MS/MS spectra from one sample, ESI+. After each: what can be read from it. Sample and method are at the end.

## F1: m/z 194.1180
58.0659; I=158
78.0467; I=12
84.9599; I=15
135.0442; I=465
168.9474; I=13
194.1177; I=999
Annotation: Ion C11H16NO2+, likely [M+H]+ of C11H15NO2; structure open. RT = 3.3 min.
Annotated peaks: 58.0659 C3H8N+; 135.0442 C8H7O2+; 194.1177 C11H16NO2+ (precursor)
Ranked candidates for C11H15NO2 [M+H]+: 1,3-Benzodioxolylbutanamine, CCC(N)Cc1ccc2c(c1)OCO2 18%; 3-[[ethyl(methyl)amino]methyl]benzoic acid, CCN(C)Cc1cccc(C(=O)O)c1 6%; not listed 76%

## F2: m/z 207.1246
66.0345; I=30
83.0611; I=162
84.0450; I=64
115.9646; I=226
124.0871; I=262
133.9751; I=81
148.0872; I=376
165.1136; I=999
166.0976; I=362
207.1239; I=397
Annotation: The ion is C10H15N4O+. RT = 4.6 min.
Annotated peaks: 83.0611 C4H7N2+; 84.0450 C4H6NO+; 124.0871 C6H10N3+; 148.0872 C8H10N3+; 165.1136 C8H13N4+; 166.0976 C8H12N3O+; 207.1239 C10H15N4O+ (precursor)

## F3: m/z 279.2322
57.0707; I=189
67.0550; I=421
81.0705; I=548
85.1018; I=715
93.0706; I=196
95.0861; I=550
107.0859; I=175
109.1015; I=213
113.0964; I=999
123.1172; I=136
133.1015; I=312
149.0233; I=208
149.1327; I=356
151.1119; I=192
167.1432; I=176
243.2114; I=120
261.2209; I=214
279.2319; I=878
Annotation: The ion is C18H31O2+. Likely class: Fatty Acyls. RT = 4.8 min.
Annotated peaks: 57.0707 C4H9+; 67.0550 C5H7+; 81.0705 C6H9+; 85.1018 C6H13+; 93.0706 C7H9+; 95.0861 C7H11+; 107.0859 C8H11+; 109.1015 C8H13+; 113.0964 C7H13O+; 123.1172 C9H15+; 133.1015 C10H13+; 149.1327 C11H17+; 151.1119 C10H15O+; 167.1432 C11H19O+; 243.2114 C18H27+; 261.2209 C18H29O+; 279.2319 C18H31O2+ (precursor)

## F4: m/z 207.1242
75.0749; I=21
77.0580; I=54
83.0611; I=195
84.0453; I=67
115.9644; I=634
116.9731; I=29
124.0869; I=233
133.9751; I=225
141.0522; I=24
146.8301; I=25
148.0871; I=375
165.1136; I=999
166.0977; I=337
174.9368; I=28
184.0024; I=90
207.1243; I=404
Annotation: The ion is C10H15N4O+. RT = 5.2 min.
Annotated peaks: 83.0611 C4H7N2+; 84.0453 C4H6NO+; 124.0869 C6H10N3+; 148.0871 C8H10N3+; 165.1136 C8H13N4+; 166.0977 C8H12N3O+; 207.1243 C10H15N4O+ (precursor)

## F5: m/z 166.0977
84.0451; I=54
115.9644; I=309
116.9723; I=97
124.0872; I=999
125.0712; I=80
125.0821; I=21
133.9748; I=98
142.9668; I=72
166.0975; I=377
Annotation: Ion C8H12N3O+, likely [M+H]+ of C8H11N3O; structure open. RT = 5.4 min.
Annotated peaks: 84.0451 C4H6NO+; 124.0872 C6H10N3+; 125.0712 C6H9N2O+; 166.0975 C8H12N3O+ (precursor)

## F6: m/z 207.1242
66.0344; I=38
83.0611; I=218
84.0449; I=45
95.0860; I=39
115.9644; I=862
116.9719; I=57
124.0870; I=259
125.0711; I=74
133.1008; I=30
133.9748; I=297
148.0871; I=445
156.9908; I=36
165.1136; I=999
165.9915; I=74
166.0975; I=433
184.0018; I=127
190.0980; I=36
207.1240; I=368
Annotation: The ion is C10H15N4O+. RT = 5.4 min.
Annotated peaks: 83.0611 C4H7N2+; 84.0449 C4H6NO+; 124.0870 C6H10N3+; 125.0711 C6H9N2O+; 148.0871 C8H10N3+; 165.1136 C8H13N4+; 166.0975 C8H12N3O+; 207.1240 C10H15N4O+ (precursor)

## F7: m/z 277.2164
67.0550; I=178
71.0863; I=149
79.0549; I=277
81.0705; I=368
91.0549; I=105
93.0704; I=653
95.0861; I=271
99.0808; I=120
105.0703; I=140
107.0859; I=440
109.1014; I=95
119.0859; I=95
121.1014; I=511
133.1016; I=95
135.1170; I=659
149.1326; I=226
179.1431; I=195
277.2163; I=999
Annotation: The ion is C18H29O2+. RT = 5.4 min.
Annotated peaks: 67.0550 C5H7+; 71.0863 C5H11+; 79.0549 C6H7+; 81.0705 C6H9+; 91.0549 C7H7+; 93.0704 C7H9+; 95.0861 C7H11+; 99.0808 C6H11O+; 105.0703 C8H9+; 107.0859 C8H11+; 109.1014 C8H13+; 119.0859 C9H11+; 121.1014 C9H13+; 133.1016 C10H13+; 135.1170 C10H15+; 149.1326 C11H17+; 179.1431 C12H19O+; 277.2163 C18H29O2+ (precursor)

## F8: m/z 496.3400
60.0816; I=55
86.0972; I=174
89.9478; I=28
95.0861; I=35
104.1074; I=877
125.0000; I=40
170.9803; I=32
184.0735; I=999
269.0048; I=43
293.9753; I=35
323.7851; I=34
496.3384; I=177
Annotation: Level 3: LPC 16:0 | C24H50NO7P | [M+H]+. RT = 5.6 min.
Annotated peaks: 60.0816 C3H10N+; 86.0972 C5H12N+; 104.1074 C5H14NO+; 184.0735 C5H15NO4P+; 496.3384 C24H51NO7P+ (precursor)

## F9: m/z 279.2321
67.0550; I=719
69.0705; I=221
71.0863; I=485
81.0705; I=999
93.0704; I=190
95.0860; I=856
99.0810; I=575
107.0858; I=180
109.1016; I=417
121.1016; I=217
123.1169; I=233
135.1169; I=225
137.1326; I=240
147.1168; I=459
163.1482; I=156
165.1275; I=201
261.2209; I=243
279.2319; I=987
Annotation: The ion is C18H31O2+. Likely class: Fatty Acyls. RT = 5.7 min.
Annotated peaks: 67.0550 C5H7+; 69.0705 C5H9+; 71.0863 C5H11+; 81.0705 C6H9+; 93.0704 C7H9+; 95.0860 C7H11+; 99.0810 C6H11O+; 107.0858 C8H11+; 109.1016 C8H13+; 121.1016 C9H13+; 123.1169 C9H15+; 135.1169 C10H15+; 137.1326 C10H17+; 147.1168 C11H15+; 163.1482 C12H19+; 165.1275 C11H17O+; 261.2209 C18H29O+; 279.2319 C18H31O2+ (precursor)

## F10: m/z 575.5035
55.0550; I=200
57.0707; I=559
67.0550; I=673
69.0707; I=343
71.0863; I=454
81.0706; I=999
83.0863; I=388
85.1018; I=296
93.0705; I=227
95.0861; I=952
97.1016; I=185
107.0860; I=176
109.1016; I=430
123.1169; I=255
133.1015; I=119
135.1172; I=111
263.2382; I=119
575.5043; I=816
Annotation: Ion C37H67O4+, likely [M+H-H2O]+ of C37H68O5; structure open. Likely class: Glycerolipids. RT = 5.8 min.
Annotated peaks: 55.0550 C4H7+; 57.0707 C4H9+; 67.0550 C5H7+; 69.0707 C5H9+; 71.0863 C5H11+; 81.0706 C6H9+; 83.0863 C6H11+; 85.1018 C6H13+; 93.0705 C7H9+; 95.0861 C7H11+; 97.1016 C7H13+; 107.0860 C8H11+; 109.1016 C8H13+; 123.1169 C9H15+; 133.1015 C10H13+; 135.1172 C10H15+; 263.2382 C18H31O+; 575.5043 C37H67O4+ (precursor)

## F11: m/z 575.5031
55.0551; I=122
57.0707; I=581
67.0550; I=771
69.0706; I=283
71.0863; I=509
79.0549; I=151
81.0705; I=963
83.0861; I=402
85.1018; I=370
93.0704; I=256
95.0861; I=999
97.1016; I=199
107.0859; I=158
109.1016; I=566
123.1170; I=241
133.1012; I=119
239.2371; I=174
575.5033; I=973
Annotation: Ion C37H67O4+, likely [M+H-H2O]+ of C37H68O5; structure open. Likely class: Glycerolipids. RT = 6.3 min.
Annotated peaks: 55.0551 C4H7+; 57.0707 C4H9+; 67.0550 C5H7+; 69.0706 C5H9+; 71.0863 C5H11+; 79.0549 C6H7+; 81.0705 C6H9+; 83.0861 C6H11+; 85.1018 C6H13+; 93.0704 C7H9+; 95.0861 C7H11+; 97.1016 C7H13+; 107.0859 C8H11+; 109.1016 C8H13+; 123.1170 C9H15+; 133.1012 C10H13+; 239.2371 C16H31O+; 575.5033 C37H67O4+ (precursor)

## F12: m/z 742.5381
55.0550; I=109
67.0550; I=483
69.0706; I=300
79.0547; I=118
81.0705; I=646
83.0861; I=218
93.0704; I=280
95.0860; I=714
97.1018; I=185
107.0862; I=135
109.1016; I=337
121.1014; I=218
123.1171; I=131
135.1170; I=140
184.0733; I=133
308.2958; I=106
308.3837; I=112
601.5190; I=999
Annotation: The ion is C41H77NO8P+. Likely class: Glycerophospholipids. RT = 6.4 min.
Annotated peaks: 55.0550 C4H7+; 67.0550 C5H7+; 69.0706 C5H9+; 79.0547 C6H7+; 81.0705 C6H9+; 83.0861 C6H11+; 93.0704 C7H9+; 95.0860 C7H11+; 97.1018 C7H13+; 107.0862 C8H11+; 109.1016 C8H13+; 121.1014 C9H13+; 123.1171 C9H15+; 135.1170 C10H15+; 184.0733 C5H15NO4P+; 308.2958 C20H38NO+; 601.5190 C39H69O4+

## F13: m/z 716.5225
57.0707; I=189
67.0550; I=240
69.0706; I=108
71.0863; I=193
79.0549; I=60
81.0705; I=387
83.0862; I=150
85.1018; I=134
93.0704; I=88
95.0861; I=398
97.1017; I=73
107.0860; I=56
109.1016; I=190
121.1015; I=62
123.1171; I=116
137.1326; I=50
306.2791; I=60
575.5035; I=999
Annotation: PE 34:2, C39H74NO8P, [M+H]+; phosphatidylethanolamine by its class-specific fragments. Sum composition; the individual chains are not resolved. RT = 6.6 min.
Annotated peaks: 57.0707 C4H9+; 67.0550 C5H7+; 69.0706 C5H9+; 71.0863 C5H11+; 79.0549 C6H7+; 81.0705 C6H9+; 83.0862 C6H11+; 85.1018 C6H13+; 93.0704 C7H9+; 95.0861 C7H11+; 97.1017 C7H13+; 107.0860 C8H11+; 109.1016 C8H13+; 121.1015 C9H13+; 123.1171 C9H15+; 137.1326 C10H17+; 306.2791 C20H36NO+; 575.5035 C37H67O4+

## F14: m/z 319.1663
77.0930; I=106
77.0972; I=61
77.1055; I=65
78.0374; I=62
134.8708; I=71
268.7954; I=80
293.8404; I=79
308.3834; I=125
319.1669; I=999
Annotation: No confident match or formula. RT = 6.6 min

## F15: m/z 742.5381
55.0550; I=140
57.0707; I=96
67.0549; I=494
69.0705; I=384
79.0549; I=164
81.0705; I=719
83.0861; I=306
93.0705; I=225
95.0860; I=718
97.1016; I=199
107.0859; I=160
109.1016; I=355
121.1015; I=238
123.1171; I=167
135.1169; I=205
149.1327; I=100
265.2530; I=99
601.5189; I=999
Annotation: Fragments are those of a phosphatidylethanolamine. Mass fits PE 36:3, C41H76NO8P, as [M+H]+. RT = 6.6 min.
Annotated peaks: 55.0550 C4H7+; 57.0707 C4H9+; 67.0549 C5H7+; 69.0705 C5H9+; 79.0549 C6H7+; 81.0705 C6H9+; 83.0861 C6H11+; 93.0705 C7H9+; 95.0860 C7H11+; 97.1016 C7H13+; 107.0859 C8H11+; 109.1016 C8H13+; 121.1015 C9H13+; 123.1171 C9H15+; 135.1169 C10H15+; 149.1327 C11H17+; 265.2530 C18H33O+; 601.5189 C39H69O4+

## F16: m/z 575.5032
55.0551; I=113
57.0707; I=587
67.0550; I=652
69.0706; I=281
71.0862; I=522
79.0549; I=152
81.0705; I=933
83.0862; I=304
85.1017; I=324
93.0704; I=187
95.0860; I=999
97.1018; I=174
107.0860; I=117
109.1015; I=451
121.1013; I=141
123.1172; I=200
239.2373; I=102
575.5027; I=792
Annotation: Ion C37H67O4+, likely [M+H-H2O]+ of C37H68O5; structure open. Likely class: Glycerolipids. RT = 6.8 min.
Annotated peaks: 55.0551 C4H7+; 57.0707 C4H9+; 67.0550 C5H7+; 69.0706 C5H9+; 71.0862 C5H11+; 79.0549 C6H7+; 81.0705 C6H9+; 83.0862 C6H11+; 85.1017 C6H13+; 93.0704 C7H9+; 95.0860 C7H11+; 97.1018 C7H13+; 107.0860 C8H11+; 109.1015 C8H13+; 121.1013 C9H13+; 123.1172 C9H15+; 239.2373 C16H31O+; 575.5027 C37H67O4+ (precursor)

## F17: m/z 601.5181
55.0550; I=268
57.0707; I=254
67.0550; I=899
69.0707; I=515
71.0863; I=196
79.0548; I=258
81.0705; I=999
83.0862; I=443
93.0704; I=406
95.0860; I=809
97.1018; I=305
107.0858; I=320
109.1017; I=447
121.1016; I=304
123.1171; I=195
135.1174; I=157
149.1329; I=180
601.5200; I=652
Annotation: Ion C39H69O4+, likely [M+H-H2O]+ of C39H70O5; structure open. Likely class: Glycerolipids. RT = 6.8 min.
Annotated peaks: 55.0550 C4H7+; 57.0707 C4H9+; 67.0550 C5H7+; 69.0707 C5H9+; 71.0863 C5H11+; 79.0548 C6H7+; 81.0705 C6H9+; 83.0862 C6H11+; 93.0704 C7H9+; 95.0860 C7H11+; 97.1018 C7H13+; 107.0858 C8H11+; 109.1017 C8H13+; 121.1016 C9H13+; 123.1171 C9H15+; 135.1174 C10H15+; 149.1329 C11H17+; 601.5200 C39H69O4+ (precursor)

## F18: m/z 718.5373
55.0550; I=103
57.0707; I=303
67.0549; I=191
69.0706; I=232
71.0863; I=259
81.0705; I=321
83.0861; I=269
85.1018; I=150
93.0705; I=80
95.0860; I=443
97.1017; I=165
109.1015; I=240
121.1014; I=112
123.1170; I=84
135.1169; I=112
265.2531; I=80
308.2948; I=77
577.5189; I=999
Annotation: Level 3: PE 34:1 | C39H76NO8P | [M+H]+. RT = 6.9 min.
Annotated peaks: 55.0550 C4H7+; 57.0707 C4H9+; 67.0549 C5H7+; 69.0706 C5H9+; 71.0863 C5H11+; 81.0705 C6H9+; 83.0861 C6H11+; 85.1018 C6H13+; 93.0705 C7H9+; 95.0860 C7H11+; 97.1017 C7H13+; 109.1015 C8H13+; 121.1014 C9H13+; 123.1170 C9H15+; 135.1169 C10H15+; 265.2531 C18H33O+; 308.2948 C20H38NO+; 577.5189 C37H69O4+

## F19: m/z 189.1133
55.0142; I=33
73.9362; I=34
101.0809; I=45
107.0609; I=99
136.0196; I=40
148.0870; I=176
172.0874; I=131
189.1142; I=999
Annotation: The ion is C10H13N4+. RT = 7.0 min.
Annotated peaks: 107.0609 C6H7N2+; 148.0870 C8H10N3+; 172.0874 C10H10N3+; 189.1142 C10H13N4+ (precursor)

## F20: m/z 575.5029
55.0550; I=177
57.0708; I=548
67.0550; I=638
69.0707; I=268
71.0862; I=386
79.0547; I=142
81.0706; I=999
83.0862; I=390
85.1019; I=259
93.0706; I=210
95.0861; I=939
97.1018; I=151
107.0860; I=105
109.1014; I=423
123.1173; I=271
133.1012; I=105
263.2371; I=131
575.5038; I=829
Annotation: The ion is C37H67O4+. Likely class: Glycerolipids. RT = 7.0 min.
Annotated peaks: 55.0550 C4H7+; 57.0708 C4H9+; 67.0550 C5H7+; 69.0707 C5H9+; 71.0862 C5H11+; 79.0547 C6H7+; 81.0706 C6H9+; 83.0862 C6H11+; 85.1019 C6H13+; 93.0706 C7H9+; 95.0861 C7H11+; 97.1018 C7H13+; 107.0860 C8H11+; 109.1014 C8H13+; 123.1173 C9H15+; 133.1012 C10H13+; 263.2371 C18H31O+; 575.5038 C37H67O4+ (precursor)

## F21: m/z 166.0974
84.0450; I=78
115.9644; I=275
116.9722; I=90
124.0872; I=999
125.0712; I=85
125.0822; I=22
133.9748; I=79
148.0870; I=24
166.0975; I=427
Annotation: Ion C8H12N3O+, likely [M+H]+ of C8H11N3O; structure open. RT = 7.1 min.
Annotated peaks: 84.0450 C4H6NO+; 124.0872 C6H10N3+; 125.0712 C6H9N2O+; 166.0975 C8H12N3O+ (precursor)

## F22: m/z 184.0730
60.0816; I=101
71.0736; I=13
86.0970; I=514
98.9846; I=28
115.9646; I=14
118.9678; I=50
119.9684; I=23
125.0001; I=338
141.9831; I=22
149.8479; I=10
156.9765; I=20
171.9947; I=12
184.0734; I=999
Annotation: The ion is C5H15NO4P+. RT = 7.3 min.
Annotated peaks: 60.0816 C3H10N+; 86.0970 C5H12N+; 98.9846 H4O4P+; 125.0001 C2H6O4P+; 184.0734 C5H15NO4P+ (precursor)

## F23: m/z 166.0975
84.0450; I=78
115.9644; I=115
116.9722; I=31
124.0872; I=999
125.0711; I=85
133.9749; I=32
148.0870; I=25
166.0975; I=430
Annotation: The ion is C8H12N3O+. Likely class: Organonitrogen compounds. RT = 7.4 min.
Annotated peaks: 84.0450 C4H6NO+; 124.0872 C6H10N3+; 125.0711 C6H9N2O+; 166.0975 C8H12N3O+ (precursor)

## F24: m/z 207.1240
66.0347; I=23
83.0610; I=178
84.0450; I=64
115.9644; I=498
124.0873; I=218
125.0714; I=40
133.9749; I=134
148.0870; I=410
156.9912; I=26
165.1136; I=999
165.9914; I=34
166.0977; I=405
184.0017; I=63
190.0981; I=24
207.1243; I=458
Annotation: The ion is C10H15N4O+. RT = 7.4 min.
Annotated peaks: 83.0610 C4H7N2+; 84.0450 C4H6NO+; 124.0873 C6H10N3+; 125.0714 C6H9N2O+; 148.0870 C8H10N3+; 165.1136 C8H13N4+; 166.0977 C8H12N3O+; 207.1243 C10H15N4O+ (precursor)

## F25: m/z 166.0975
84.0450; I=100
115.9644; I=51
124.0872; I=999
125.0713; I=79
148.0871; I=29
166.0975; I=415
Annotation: The ion is C8H12N3O+. Likely class: Organonitrogen compounds. RT = 7.6 min.
Annotated peaks: 84.0450 C4H6NO+; 124.0872 C6H10N3+; 125.0713 C6H9N2O+; 166.0975 C8H12N3O+ (precursor)

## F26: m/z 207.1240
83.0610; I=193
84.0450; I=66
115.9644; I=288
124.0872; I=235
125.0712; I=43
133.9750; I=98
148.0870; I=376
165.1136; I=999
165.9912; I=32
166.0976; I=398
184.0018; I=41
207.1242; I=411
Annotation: The ion is C10H15N4O+. RT = 7.6 min.
Annotated peaks: 83.0610 C4H7N2+; 84.0450 C4H6NO+; 124.0872 C6H10N3+; 125.0712 C6H9N2O+; 148.0870 C8H10N3+; 165.1136 C8H13N4+; 166.0976 C8H12N3O+; 207.1242 C10H15N4O+ (precursor)

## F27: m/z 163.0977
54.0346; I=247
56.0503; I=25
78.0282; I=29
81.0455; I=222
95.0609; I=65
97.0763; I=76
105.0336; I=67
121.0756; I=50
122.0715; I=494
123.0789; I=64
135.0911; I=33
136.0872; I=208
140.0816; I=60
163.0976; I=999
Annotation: The ion is C8H11N4+. RT = 7.7 min.
Annotated peaks: 54.0346 C3H4N+; 56.0503 C3H6N+; 81.0455 C4H5N2+; 95.0609 C5H7N2+; 97.0763 C5H9N2+; 121.0756 C7H9N2+; 122.0715 C6H8N3+; 123.0789 C6H9N3+•; 136.0872 C7H10N3+; 163.0976 C8H11N4+ (precursor)

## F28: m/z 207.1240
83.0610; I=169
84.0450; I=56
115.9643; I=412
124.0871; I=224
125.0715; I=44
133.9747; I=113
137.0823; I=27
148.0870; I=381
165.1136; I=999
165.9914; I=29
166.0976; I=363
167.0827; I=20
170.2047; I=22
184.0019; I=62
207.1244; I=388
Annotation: The ion is C10H15N4O+. RT = 7.9 min.
Annotated peaks: 83.0610 C4H7N2+; 84.0450 C4H6NO+; 124.0871 C6H10N3+; 125.0715 C6H9N2O+; 148.0870 C8H10N3+; 165.1136 C8H13N4+; 166.0976 C8H12N3O+; 207.1244 C10H15N4O+ (precursor)

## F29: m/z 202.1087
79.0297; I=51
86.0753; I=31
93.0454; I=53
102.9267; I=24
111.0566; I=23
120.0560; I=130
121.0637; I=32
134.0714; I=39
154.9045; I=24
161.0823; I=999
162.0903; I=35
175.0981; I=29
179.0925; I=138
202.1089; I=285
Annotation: The ion is C10H12N5+. RT = 8.1 min.
Annotated peaks: 79.0297 C4H3N2+; 93.0454 C5H5N2+; 120.0560 C6H6N3+; 161.0823 C8H9N4+; 202.1089 C10H12N5+ (precursor)

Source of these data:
Species named by the depositors: Homo sapiens
Instrument: Q Exactive
Sample metadata: material: food: bread; method: C18 reverse phase, ESI positive, Q Exactive; extract: methanol-water (1:1)
Dataset: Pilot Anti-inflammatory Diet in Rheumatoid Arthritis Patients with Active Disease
Tags: rheumatoid arthritis, diet
Repository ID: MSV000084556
